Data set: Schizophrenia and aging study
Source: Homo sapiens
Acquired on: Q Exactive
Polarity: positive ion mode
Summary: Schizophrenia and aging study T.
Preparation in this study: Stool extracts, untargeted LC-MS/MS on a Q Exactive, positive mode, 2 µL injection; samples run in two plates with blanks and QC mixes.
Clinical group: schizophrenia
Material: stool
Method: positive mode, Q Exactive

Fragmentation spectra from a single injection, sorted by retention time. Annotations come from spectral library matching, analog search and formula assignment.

MsmsSpectrum(spectrum=1, charge="1+", precursor=300.2894, rt_sec=370, data=[(300.2894, 149, "C18H38NO2+ precursor"), (283.2629, 102, "C18H35O2+"), (95.0855, 56, "C7H11+"), (81.0700, 55, "C6H9+"), (71.0858, 79, "C5H11+"), (62.0604, 999, "C2H8NO+"), (57.0703, 85, "C4H9+")])
Result: Neutral formula C18H37NO2 ([M+H]+); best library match Palmitoylethanolamide, SMILES CCCCCCCCCCCCCCCC(=O)NCCO. Lipid shorthand: NAE 16:0. Chain isomers are possible.

MsmsSpectrum(spectrum=2, charge="1+", precursor=340.2483, rt_sec=370, data=[(281.2109, 999, "C17H29O3+"), (203.1796, 490, "C15H23+"), (165.1638, 317, "C12H21+"), (147.1170, 501, "C11H15+"), (133.1013, 302, "C10H13+"), (121.1013, 309, "C9H13+"), (119.0856, 313, "C9H11+"), (109.1013, 474, "C8H13+"), (95.0855, 510, "C7H11+"), (81.0699, 447, "C6H9+")])
Result: Likely formula C19H30O4 ([M+NH4]+, ion C19H34NO4+). Confidence 0.99.

MsmsSpectrum(spectrum=3, charge="1+", precursor=339.2889, rt_sec=374, data=[(281.2109, 772), (133.1014, 431, "C10H13+"), (121.1013, 717, "C9H13+"), (119.0857, 367, "C9H11+"), (109.1012, 576, "C8H13+"), (95.0855, 999, "C7H11+"), (93.0697, 436, "C7H9+"), (83.0856, 414, "C6H11+"), (81.0700, 859, "C6H9+"), (67.0545, 557, "C5H7+")])
Result: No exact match. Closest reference: Chaulmoogric Acid, O=C(O)CCCCCCCCCCCCC1C=CCC1 ([M+H]+ 281.2475), shifted by +58.0419 (+C3H6O). Likely C21H38O3, observed as [M+H]+. Treat the relationship as a lead only.

MsmsSpectrum(spectrum=4, charge="1+", precursor=372.3103, rt_sec=378, data=[(337.2738, 350, "C21H37O3+"), (263.2368, 784, "C18H31O+"), (245.2262, 670, "C18H29+"), (123.1168, 341, "C9H15+"), (121.1013, 374, "C9H13+"), (109.1013, 679, "C8H13+"), (95.0855, 863, "C7H11+"), (90.9766, 463), (81.0700, 999, "C6H9+"), (67.0545, 540)])
Result: [M+NH4]+ of C21H38O4. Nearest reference: MG 18:2; the fit is partial. Belongs to monoacylglycerol.

MsmsSpectrum(spectrum=5, charge="1+", precursor=459.3943, rt_sec=380, data=[(459.3936, 698, "C29H51N2O2+ precursor"), (403.3682, 202, "C26H47N2O+"), (386.3419, 229, "C26H44NO+"), (119.0857, 268, "C9H11+"), (109.1011, 138, "C8H13+"), (107.0855, 135, "C8H11+"), (95.0854, 213, "C7H11+"), (86.0965, 416, "C5H12N+"), (84.0808, 999, "C5H10N+"), (81.0701, 153, "C6H9+")])
Result: Ion formula C29H51N2O2+; adduct and structure open. Confidence 0.94.

MsmsSpectrum(spectrum=6, charge="1+", precursor=428.3005, rt_sec=383, data=[(135.1170, 620, "C10H15+"), (121.1013, 539, "C9H13+"), (109.1013, 529, "C8H13+"), (107.0856, 550, "C8H11+"), (95.0855, 999, "C7H11+"), (93.0699, 709, "C7H9+"), (91.0541, 361, "C7H7+"), (81.0700, 899, "C6H9+"), (79.0543, 457, "C6H7+"), (67.0546, 997, "C5H7+")])
Result: Ion formula C23H42NO6+; adduct and structure open. Likely class: Fatty Acyls. Confidence 0.99.

MsmsSpectrum(spectrum=7, charge="1+", precursor=353.2683, rt_sec=387, data=[(275.2369, 236, "C19H31O+"), (123.1169, 263, "C9H15+"), (113.0598, 313, "C6H9O2+"), (109.1012, 419, "C8H13+"), (95.0855, 999, "C7H11+"), (90.9766, 704), (82.9450, 346), (81.0699, 995, "C6H9+"), (80.9480, 638), (67.0545, 579, "C5H7+")])
Result: Likely formula C21H36O4 ([M+H]+, ion C21H37O4+). Confidence 0.92.

MsmsSpectrum(spectrum=8, charge="1+", precursor=379.2840, rt_sec=392, data=[(135.1171, 298, "C10H15+"), (121.1014, 341, "C9H13+"), (113.0598, 999, "C6H9O2+"), (95.0855, 452, "C7H11+"), (95.0491, 978, "C6H7O+"), (93.0699, 321, "C7H9+"), (81.0700, 547, "C6H9+"), (81.0336, 655, "C5H5O+"), (69.0702, 291, "C5H9+"), (67.0545, 497, "C5H7+")])
Result: Tentative composition C23H39O4+. Confidence 0.71.
Structure candidates for C23H38O4 [M+H]+, most likely first: Persenone A, CCCCCC=CCC=CCCCCCC=CC(=O)CC(O)COC(C)=O: 0.49; not listed: 0.51

MsmsSpectrum(spectrum=9, charge="1+", precursor=365.3047, rt_sec=398, data=[(151.0965, 989), (135.1170, 340, "C10H15+"), (121.1013, 482, "C9H13+"), (109.1012, 457, "C8H13+"), (95.0855, 999, "C7H11+"), (93.0698, 420, "C7H9+"), (89.0597, 903), (81.0700, 836, "C6H9+"), (69.0702, 358, "C5H9+"), (67.0545, 576, "C5H7+")])
Result: Ion formula C23H41O3+; adduct and structure open. Confidence 0.99.

MsmsSpectrum(spectrum=10, charge="1+", precursor=383.3149, rt_sec=398, data=[(135.1171, 337, "C10H15+"), (121.1013, 642, "C9H13+"), (109.1013, 499, "C8H13+"), (107.0856, 334, "C8H11+"), (95.0854, 999, "C7H11+"), (93.0699, 284, "C7H9+"), (81.0700, 880, "C6H9+"), (79.0544, 274, "C6H7+"), (69.0702, 320, "C5H9+"), (67.0545, 542, "C5H7+")])
Result: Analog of MG 18:3; mass difference +30.0470, +C2H6. Likely C23H42O4, observed as [M+H]+. Treat the relationship as a lead only.

MsmsSpectrum(spectrum=11, charge="1+", precursor=459.3465, rt_sec=400, data=[(205.1222, 104, "C13H17O2+"), (166.0944, 116), (165.0910, 999, "C10H13O2+"), (123.1169, 117, "C9H15+"), (119.0857, 128, "C9H11+"), (109.1012, 172, "C8H13+"), (95.0854, 116, "C7H11+"), (84.0809, 154), (81.0700, 127, "C6H9+"), (69.0702, 130, "C5H9+")])
Result: Formula only (level 4): ion C29H47O4+; adduct uncertain.

MsmsSpectrum(spectrum=12, charge="1+", precursor=349.2736, rt_sec=401, data=[(349.2734, 567, "C22H37O3+ precursor"), (293.2108, 51, "C18H29O3+"), (180.1464, 127), (179.1431, 999, "C12H19O+"), (123.0805, 163, "C8H11O+"), (109.0649, 58, "C7H9O+"), (95.0855, 44, "C7H11+"), (89.0597, 51), (81.0699, 47, "C6H9+"), (71.0858, 43, "C5H11+")])
Result: Ion formula C22H37O3+; adduct and structure open. Confidence 1.00.

MsmsSpectrum(spectrum=13, charge="1+", precursor=303.2680, rt_sec=402, data=[(303.2679, 374, "C21H35O+ precursor"), (121.1013, 376, "C9H13+"), (95.0855, 571, "C7H11+"), (93.0699, 347, "C7H9+"), (91.0542, 303, "C7H7+"), (83.0856, 370, "C6H11+"), (81.0700, 601, "C6H9+"), (81.0336, 999, "C5H5O+"), (69.0701, 520, "C5H9+"), (67.0545, 480, "C5H7+")])
Result: Ion formula C21H35O+; adduct and structure open. Confidence 1.00.

MsmsSpectrum(spectrum=14, charge="1+", precursor=398.3261, rt_sec=402, data=[(303.2679, 925, "C21H35O+"), (121.1012, 671, "C9H13+"), (109.1012, 430, "C8H13+"), (95.0855, 751, "C7H11+"), (93.0698, 369, "C7H9+"), (83.0856, 476, "C6H11+"), (81.0699, 661, "C6H9+"), (81.0336, 999, "C5H5O+"), (69.0701, 579, "C5H9+"), (67.0545, 560, "C5H7+")])
Result: Likely formula C23H40O4 ([M+NH4]+, ion C23H44NO4+). Confidence 0.99.
Structure candidates for C23H40O4 [M+NH4]+, most likely first: Persin, CCCCCC=CCC=CCCCCCCCC(=O)CC(O)COC(C)=O: 0.20; not listed: 0.80

MsmsSpectrum(spectrum=15, charge="1+", precursor=411.3618, rt_sec=405, data=[(203.1796, 490, "C15H23+"), (189.1639, 392, "C14H21+"), (177.1638, 371, "C13H21+"), (135.1171, 380, "C10H15+"), (133.1013, 416, "C10H13+"), (121.1013, 463, "C9H13+"), (109.1012, 905, "C8H13+"), (107.0855, 367, "C8H11+"), (95.0855, 999, "C7H11+"), (81.0700, 384, "C6H9+")])
Result: Ion formula C29H47O+; adduct and structure open. Likely class: Prenol lipids. Confidence 1.00.

MsmsSpectrum(spectrum=16, charge="1+", precursor=277.2525, rt_sec=406, data=[(277.2526, 443, "C19H33O+ precursor"), (157.0495, 102), (149.0235, 118), (115.0755, 85), (97.0648, 93, "C6H9O+"), (96.0524, 87), (95.0854, 109, "C7H11+"), (95.0491, 999, "C6H7O+"), (81.0699, 93, "C6H9+"), (67.0545, 216, "C5H7+")])
Result: Ion formula C19H33O+; adduct and structure open. Confidence 1.00.
Structure candidates, most likely first: 1-(furan-2-yl)pentadecan-1-ol, CCCCCCCCCCCCCCC(O)c1ccco1 as [M+H-H2O]+: 0.08; 2-[(E)-pentadec-1-enyl]furan, CCCCCCCCCCCCCC=Cc1ccco1 as [M+H]+: 0.06; not listed: 0.86

MsmsSpectrum(spectrum=17, charge="1+", precursor=394.2950, rt_sec=407, data=[(195.1229, 426), (133.1014, 481, "C10H13+"), (123.1170, 581, "C9H15+"), (121.1013, 500, "C9H13+"), (109.1012, 706, "C8H13+"), (95.0854, 917, "C7H11+"), (93.0698, 455, "C7H9+"), (89.0597, 569), (81.0700, 999, "C6H9+"), (67.0545, 415, "C5H7+")])
Result: Likely formula C23H36O4 ([M+NH4]+, ion C23H40NO4+). Confidence 0.98.

MsmsSpectrum(spectrum=18, charge="1+", precursor=447.3081, rt_sec=421, data=[(447.3079, 999, "C25H44NaO5+ precursor"), (381.2971, 85, "C21H42NaO4+"), (380.2855, 117), (379.2818, 512, "C21H40NaO4+"), (165.0912, 99, "C10H13O2+"), (99.0440, 105, "C5H7O2+"), (97.0650, 93, "C6H9O+"), (95.0854, 90, "C7H11+"), (91.8885, 85), (90.9766, 204)])
Result: Likely formula C25H44O5 ([M+Na]+, ion C25H44NaO5+). Another ion of the same compound would help confirm this. Confidence 0.91.

MsmsSpectrum(spectrum=19, charge="1+", precursor=442.3520, rt_sec=421, data=[(165.0910, 999, "C10H13O2+"), (135.1171, 519, "C10H15+"), (133.1014, 396, "C10H13+"), (121.1014, 619, "C9H13+"), (109.1013, 684, "C8H13+"), (107.0857, 353, "C8H11+"), (95.0855, 967, "C7H11+"), (93.0700, 415, "C7H9+"), (81.0700, 939, "C6H9+"), (67.0545, 739, "C5H7+")])
Result: Ion formula C25H48NO5+; adduct and structure open. Confidence 0.98.

MsmsSpectrum(spectrum=20, charge="1+", precursor=369.3512, rt_sec=460, data=[(369.3512, 774, "C27H45+ precursor"), (175.1483, 309, "C13H19+"), (161.1324, 829, "C12H17+"), (147.1169, 999, "C11H15+"), (135.1170, 671, "C10H15+"), (123.1169, 319, "C9H15+"), (109.1013, 628, "C8H13+"), (95.0855, 733, "C7H11+"), (83.0856, 309, "C6H11+"), (81.0699, 624, "C6H9+")])
Result: Ion formula C27H45+; adduct and structure open. Likely class: Steroids and steroid derivatives. Confidence 1.00.

MsmsSpectrum(spectrum=21, charge="1+", precursor=583.5291, rt_sec=461, data=[(283.2629, 506, "C18H35O2+"), (265.2524, 999, "C18H33O+"), (247.2419, 571, "C18H31+"), (135.1170, 367, "C10H15+"), (97.1012, 333, "C7H13+"), (95.0855, 363, "C7H11+"), (83.0856, 348, "C6H11+"), (81.0700, 323, "C6H9+"), (71.0858, 295, "C5H11+"), (57.0703, 413, "C4H9+")])
Result: Tentative composition C36H71O5+. Confidence 0.89.

MsmsSpectrum(spectrum=22, charge="1+", precursor=538.5208, rt_sec=500, data=[(282.2787, 108, "C18H36NO+"), (265.2719, 212), (264.2685, 999, "C18H34N+"), (252.2682, 57, "C17H34N+"), (145.0863, 48, "C7H13O3+"), (95.0855, 59, "C7H11+"), (90.9766, 60), (82.0652, 75, "C5H8N+")])
Result: Level 3: Cer 18:1;O2/16:0 | C34H67NO3 | [M+H]+.
